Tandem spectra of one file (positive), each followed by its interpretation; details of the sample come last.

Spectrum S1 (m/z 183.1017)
- 79.0545 <3.1>
- 81.0701 <12.2> C6H9+
- 83.0493 <3.2>
- 85.0650 <3.1>
- 91.0544 <2.7>
- 93.0700 <5.1> C7H9+ (C3H6O3 lost)
- 95.0492 <4.9> C6H7O+ (C4H8O2 lost)
- 95.0856 <33.2> C7H11+ (C3H4O3 lost)
- 99.0441 <4.0>
- 99.0805 <2.4>
- 105.0700 <11.4> C8H9+ (C2H6O3 lost)
- 109.0649 <9.8> C7H9O+ (C3H6O2 lost)
- 109.1013 <4.6> C8H13+ (C2H2O3 lost)
- 111.0442 <2.3>
- 113.0598 <11.5> C6H9O2+ (C4H6O lost)
- 113.9639 <2.5>
- 119.0857 <7.0> C9H11+ (CH2O2 + H2O lost)
- 123.0805 <44.2> C8H11O+ (C2H4O2 lost)
- 137.0600 <2.4>
- 137.0962 <31.0> C9H13O+ (CH2O2 lost)
- 141.0911 <100.0> C8H13O2+ (C2H2O lost)
- 147.0806 <4.1> C10H11O+ (2 H2O lost)
- 151.0755 <5.5> C9H11O2+ (CH4O lost)
- 155.1068 <19.4> C9H15O2+ (CO lost)
- 165.0912 <46.3> C10H13O2+ (H2O lost)
- 183.1017 <66.4> C10H15O3+ precursor
Annotation: Ion formula C10H15O3+; adduct and structure open. Estimated probability 1.00. RT 282 s.

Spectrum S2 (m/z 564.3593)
- 87.0442 <9.8> C4H7O2+
- 89.0599 <100.0> C4H9O2+ from *CCOCCO
- 131.0703 <3.3> C6H11O3+
- 133.0861 <59.8> C6H13O3+ from *CCOCCOCCO
- 175.0970 <2.2> C8H15O4+
- 177.1123 <15.4> C8H17O4+ from *CCOCCOCCOCCO
- 221.1389 <3.3> C10H21O5+ from *CCOCCOCCOCCOCCO
- 547.3317 <4.7> C24H51O13+ (NH3 lost)
Annotation: Level 2: dodecaethylene glycol | C24H50O13 | [M+NH4]+ | OCCOCCOCCOCCOCCOCCOCCOCCOCCOCCOCCOCCO. Compound class: Organic oxygen compounds / Organooxygen compounds. RT 283 s.

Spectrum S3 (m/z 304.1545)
- 82.0654 <11.8> C5H8N+
- 105.0336 <5.0> C7H5O+ benzoyl
- 108.0809 <3.3> C7H10N+
- 114.0915 <2.2>
- 119.0493 <2.5> C8H7O+
- 150.0915 <6.4> C9H12NO+
- 182.1178 <100.0> C10H16NO2+ from *C1CC2CCC(C1C(=O)OC)N2C
- 209.0808 <2.0>
- 241.1073 <2.3>
- 251.1284 <2.2>
- 269.1025 <3.5>
- 304.1550 <70.2> C17H22NO4+ precursor
Annotation: [M+H]+ of Cocaine (C17H21NO4); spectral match. COC(=O)C1C(OC(=O)c2ccccc2)CC2CCC1N2C. Class: Benzenoids > Benzene and substituted derivatives. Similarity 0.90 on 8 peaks. RT 283 s.

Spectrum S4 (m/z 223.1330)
- 79.0545 <3.2> C6H7+
- 81.0701 <11.1> C6H9+
- 85.0287 <3.2> C4H5O2+
- 95.0493 <8.8> C6H7O+
- 97.0649 <25.9> C6H9O+
- 105.0698 <3.2> C8H9+
- 107.0857 <6.1> C8H11+
- 109.0286 <5.0> C6H5O2+
- 109.0649 <60.4> C7H9O+
- 113.0599 <3.6> C6H9O2+
- 115.0756 <5.2> C6H11O2+
- 119.0857 <7.1> C9H11+
- 121.1013 <13.2> C9H13+
- 123.0806 <3.8> C8H11O+
- 127.0755 <3.6> C7H11O2+ (C6H8O lost)
- 131.0856 <3.7> C10H11+ (C3H8O3 lost)
- 133.1013 <5.9> C10H13+ (C3H6O3 lost)
- 135.0805 <5.4> C9H11O+ (C4H8O2 lost)
- 135.1169 <27.9> C10H15+ (C3H4O3 lost)
- 145.1014 <14.7> C11H13+ (C2H6O3 lost)
- 147.0808 <3.1> C10H11O+ (C3H8O2 lost)
- 147.1169 <3.1> C11H15+ (C2H4O3 lost)
- 149.0600 <3.0> C9H9O2+ (C4H10O lost)
- 149.0962 <3.7> C10H13O+ (C3H6O2 lost)
- 159.1171 <24.3> C12H15+ (CH2O2 + H2O lost)
- 161.1328 <3.9> C12H17+ (CH2O3 lost)
- 163.0755 <5.5> C10H11O2+ (C3H8O lost)
- 163.1119 <41.9> C11H15O+ (C2H4O2 lost)
- 177.0914 <5.3> C11H13O2+ (C2H6O lost)
- 177.1275 <26.0> C12H17O+ (CH2O2 lost)
- 178.0424 <3.0>
- 187.1119 <14.7> C13H15O+ (2 H2O lost)
- 205.0849 <3.4>
- 205.1223 <42.1> C13H17O2+ (H2O lost)
- 206.1175 <4.4>
- 223.1329 <100.0> C13H19O3+ precursor
Annotation: Ion formula C13H19O3+; adduct and structure open. Possibly formed in the source. Estimated probability 1.00. RT 284 s.

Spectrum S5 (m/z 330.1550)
- 86.0966 <100.0>
- 145.1013 <8.0> C11H13+
- 146.1177 <62.5>
- 151.0757 <8.6> C9H11O2+
- 157.1338 <75.5>
- 161.0964 <12.8> C11H13O+
- 163.0756 <8.8> C10H11O2+
- 175.0757 <13.7> C11H11O2+
- 179.1071 <8.0> C11H15O2+
- 185.1289 <21.3>
- 189.0911 <21.1> C12H13O2+
- 191.1068 <9.6> C12H15O2+
- 193.0860 <10.8> C11H13O3+
- 203.0695 <8.0> C12H11O3+
- 203.1065 <14.0> C13H15O2+
- 205.1225 <11.4> C13H17O2+
- 207.1021 <16.2> C12H15O3+
- 217.0851 <19.2>
- 217.1545 <11.9>
- 221.0816 <8.2> C12H13O4+
- 221.1170 <15.2> C13H17O3+
- 231.1018 <19.2> C14H15O3+ (CH9NO4 lost)
- 233.1178 <9.8> C14H17O3+ (CH7NO4 lost)
- 235.0969 <24.3> C13H15O4+ (C2H9NO3 lost)
- 249.1124 <38.9> C14H17O4+ (CH7NO3 lost)
- 253.1076 <18.1> C13H17O5+ (C2H7NO2 lost)
- 259.0981 <8.6>
- 263.0920 <17.6> C14H15O5+ (CH9NO2 lost)
- 267.1230 <32.6> C14H19O5+ (CH5NO2 lost)
- 277.1073 <41.4> C15H17O5+ (2 H2O + NH3 lost)
- 277.1435 <17.2>
- 281.1024 <14.5> C14H17O6+ (CH7NO lost)
- 295.0817 <15.8>
- 295.1179 <79.9> C15H19O6+ (H2O + NH3 lost)
- 295.1541 <16.9>
- 313.1278 <50.5> C15H21O7+ (NH3 lost)
Annotation: Ion formula C15H24NO7+; adduct and structure open. Estimated probability 1.00. RT 285 s.

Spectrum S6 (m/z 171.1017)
- 79.0545 <3.4>
- 83.0494 <3.9>
- 83.0858 <48.7> C6H11+ (C3H4O3 lost)
- 91.0543 <2.0>
- 93.0700 <30.2> C7H9+ (C2H6O3 lost)
- 95.0492 <2.8>
- 97.0285 <6.0> C5H5O2+ (C4H10O lost)
- 97.0649 <24.8> C6H9O+ (C3H6O2 lost)
- 107.0856 <44.5> C8H11+ (CH2O2 + H2O lost)
- 111.0442 <11.9> C6H7O2+ (C3H8O lost)
- 111.0806 <100.0> C7H11O+ (C2H4O2 lost)
- 125.0962 <87.8> C8H13O+ (CH2O2 lost)
- 135.0805 <3.5>
- 139.0390 <3.0>
- 143.1069 <3.9>
- 153.0912 <26.7> C9H13O2+ (H2O lost)
- 171.1019 <3.0> C9H15O3+ precursor
Annotation: Ion formula C9H15O3+; adduct and structure open. Likely class: Lactones. Estimated probability 1.00. RT 285 s.

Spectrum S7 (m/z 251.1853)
- 99.0805 <4.8> C6H11O+
- 114.0916 <3.1>
- 117.0911 <100.0> C6H13O2+
- 135.1016 <3.8>
- 163.1118 <2.8>
- 167.1070 <6.8> C10H15O2+ (C2H12O3 lost)
- 175.1330 <16.0> C9H19O3+ (C3H8O2 lost)
- 187.1119 <2.0>
- 191.0710 <2.6>
- 191.1053 <2.6>
- 193.1440 <3.1>
- 202.1226 <4.9>
- 205.1222 <3.6>
- 206.1177 <6.0>
- 219.0788 <4.1>
- 233.1199 <2.1>
- 234.1135 <3.6>
- 234.1495 <4.8>
- 251.1861 <22.9> C12H27O5+ precursor
Annotation: Ion C12H27O5+, likely [M+H]+ of C12H26O5; structure open. Likely class: Organooxygen compounds. Estimated probability 0.94. RT 286 s.
Chance of each structure for C12H26O5 [M+H]+: CC(O)COCC(C)OC(C)COCC(C)O 0.29 | Tetrapropylene glycol, CC(O)COC(C)COC(C)COC(C)CO 0.18 | CC(O)COC(C)COCC(C)OCC(C)O 0.17 | 1-[2-[2-(2-hydroxypropoxy)propoxy]propoxy]propan-2-ol, CC(O)COCC(C)OCC(C)OCC(C)O 0.09 | 3-[3-[3-(3-hydroxypropoxy)propoxy]propoxy]propan-1-ol, OCCCOCCCOCCCOCCCO 0.09 | something else 0.18

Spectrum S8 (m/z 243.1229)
- 79.0545 <10.3> C6H7+
- 91.0543 <8.3> C7H7+
- 93.0701 <6.5> C7H9+
- 95.0494 <7.9> C6H7O+
- 97.0648 <7.5> C6H9O+
- 99.0442 <17.0> C5H7O2+
- 105.0699 <11.0> C8H9+
- 107.0491 <7.9> C7H7O+
- 107.0856 <12.9> C8H11+
- 109.0649 <20.2> C7H9O+
- 111.0440 <10.2> C6H7O2+
- 117.0699 <6.2> C9H9+
- 119.0857 <38.5> C9H11+
- 121.1009 <6.6> C9H13+
- 123.0441 <7.6> C7H7O2+
- 123.0807 <9.4> C8H11O+
- 125.0596 <5.9> C7H9O2+
- 133.1013 <14.8> C10H13+
- 137.0597 <7.2> C8H9O2+
- 137.0962 <13.5> C9H13O+
- 143.0857 <9.2> C11H11+
- 147.0806 <27.2> C10H11O+ (C2H8O4 lost)
- 151.0757 <8.6> C9H11O2+ (C3H8O3 lost)
- 153.0548 <15.4> C8H9O3+ (C4H10O2 lost)
- 161.0963 <52.6> C11H13O+ (CH6O4 lost)
- 165.0550 <7.9> C9H9O3+ (C3H10O2 lost)
- 165.0913 <90.7> C10H13O2+ (C2H6O3 lost)
- 179.1069 <100.0> C11H15O2+ (CH2O2 + H2O lost)
- 183.1016 <9.2> C10H15O3+ (C2H4O2 lost)
- 189.0911 <34.2> C12H13O2+ (3 H2O lost)
- 193.0865 <7.4> C11H13O3+ (CH6O2 lost)
- 197.1174 <8.6> C11H17O3+ (CH2O2 lost)
- 205.1699 <6.1>
- 207.1018 <55.7> C12H15O3+ (2 H2O lost)
- 211.0975 <6.0> C11H15O4+ (CH4O lost)
- 225.1126 <55.9> C12H17O4+ (H2O lost)
Annotation: Ion formula C12H19O5+; adduct and structure open. Estimated probability 1.00. RT 288 s.

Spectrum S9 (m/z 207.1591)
- 79.0545 <3.6>
- 81.0702 <4.5> C6H9+
- 91.0543 <4.1> C7H7+
- 97.0649 <3.5>
- 99.0806 <6.6> C6H11O+
- 105.0702 <7.2> C8H9+
- 107.0856 <4.7> C8H11+
- 109.0647 <3.0>
- 109.1015 <3.5>
- 114.0551 <10.9>
- 115.0755 <3.8>
- 117.0911 <32.4> C6H13O2+ (C4H10O2 lost)
- 119.0859 <9.6> C9H11+ (CH12O4 lost)
- 121.1010 <2.6>
- 130.0652 <3.5>
- 131.1068 <100.0> C7H15O2+ (C3H8O2 lost)
- 133.0650 <5.4>
- 133.1014 <5.4>
- 137.0600 <3.9>
- 137.0960 <7.7> C9H13O+ (CH10O3 lost)
- 143.0858 <4.1>
- 147.0443 <10.0>
- 147.0805 <11.8>
- 148.0755 <8.8>
- 149.0967 <3.7>
- 161.0598 <3.8>
- 161.0965 <17.3>
- 161.1328 <2.6>
- 165.0543 <2.5>
- 165.0914 <8.0>
- 179.0695 <3.7>
- 179.1065 <7.7>
- 189.0549 <2.6>
- 189.0904 <11.3>
- 190.0866 <3.7>
- 207.1578 <17.0> C10H23O4+ precursor
Annotation: Ion C10H23O4+, likely [M+H]+ of C10H22O4; structure open. Likely class: Organooxygen compounds. Estimated probability 0.96. RT 289 s.

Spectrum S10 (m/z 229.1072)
- 79.0545 <9.1> C6H7+
- 95.0492 <2.9>
- 95.0857 <2.6>
- 97.0649 <2.0>
- 105.0700 <9.3> C8H9+
- 107.0492 <7.9> C7H7O+
- 109.0649 <7.0> C7H9O+
- 115.0391 <3.6>
- 123.0805 <17.5> C8H11O+
- 133.0649 <5.9> C9H9O+ (C2H8O4 lost)
- 137.0598 <22.2> C8H9O2+ (C3H8O3 lost)
- 151.0755 <64.9> C9H11O2+ (C2H6O3 lost)
- 169.0861 <100.0> C9H13O3+ (C2H4O2 lost)
- 179.0704 <20.9> C10H11O3+ (CH6O2 lost)
- 197.0809 <24.3> C10H13O4+ (CH4O lost)
- 215.0917 <5.2> C10H15O5+ (CH2 lost)
Annotation: Ion C11H17O5+, likely [M+H]+ of C11H16O5; structure open. Estimated probability 0.99. RT 289 s.

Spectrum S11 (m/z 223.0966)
- 93.0699 <3.2>
- 105.0708 <2.1>
- 107.0493 <7.3> C7H7O+
- 107.0856 <5.3> C8H11+
- 109.0649 <3.3>
- 111.0443 <2.9>
- 115.0392 <3.5>
- 117.0701 <4.7> C9H9+
- 119.0857 <3.4>
- 121.0649 <21.3> C8H9O+
- 121.1013 <2.7>
- 123.0808 <3.4>
- 125.0602 <2.2>
- 131.0497 <2.6>
- 131.0861 <2.6>
- 135.0805 <36.5> C9H11O+ (C3H4O3 lost)
- 145.0651 <4.9> C10H9O+ (C2H6O3 lost)
- 145.1013 <3.2>
- 149.0599 <100.0> C9H9O2+ (C3H6O2 lost)
- 149.0958 <4.1> C10H13O+ (C2H2O3 lost)
- 159.0806 <2.3>
- 159.1170 <3.3>
- 163.0754 <38.0> C10H11O2+ (C2H4O2 lost)
- 163.1117 <7.6>
- 167.0709 <3.1>
- 177.0909 <7.6> C11H13O2+ (CH2O2 lost)
- 177.1266 <3.2>
- 178.1220 <2.6>
- 181.0854 <7.3> C10H13O3+ (C2H2O lost)
- 191.0684 <7.8>
- 195.1021 <3.3>
- 205.0497 <14.5>
- 205.0854 <9.2> C12H13O3+ (H2O lost)
- 205.1210 <5.9>
- 206.1178 <3.5>
- 223.0945 <27.4> C12H15O4+ precursor
Annotation: Ion formula C12H15O4+; adduct and structure open. Estimated probability 1.00. RT 289 s.

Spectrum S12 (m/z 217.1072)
- 93.0700 <10.7> C7H9+
- 97.0649 <7.0> C6H9O+
- 111.0805 <12.6> C7H11O+
- 121.0648 <8.8> C8H9O+ (C2H8O4 lost)
- 125.0598 <8.8> C7H9O2+ (C3H8O3 lost)
- 139.0754 <98.7> C8H11O2+ (C2H6O3 lost)
- 153.0911 <3.6>
- 167.0704 <100.0> C9H11O3+ (CH6O2 lost)
- 185.0809 <8.5> C9H13O4+ (CH4O lost)
Annotation: Ion C10H17O5+, likely [M+H]+ of C10H16O5; structure open. Estimated probability 0.98. RT 292 s.

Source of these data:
Instrument: Q Exactive
Preparation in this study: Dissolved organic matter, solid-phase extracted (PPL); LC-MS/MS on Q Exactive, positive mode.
Sample metadata: material: dissolved organic matter; method: Q Exactive, positive mode, MS2
Dataset: DOM Interlab-LCMS Lab1
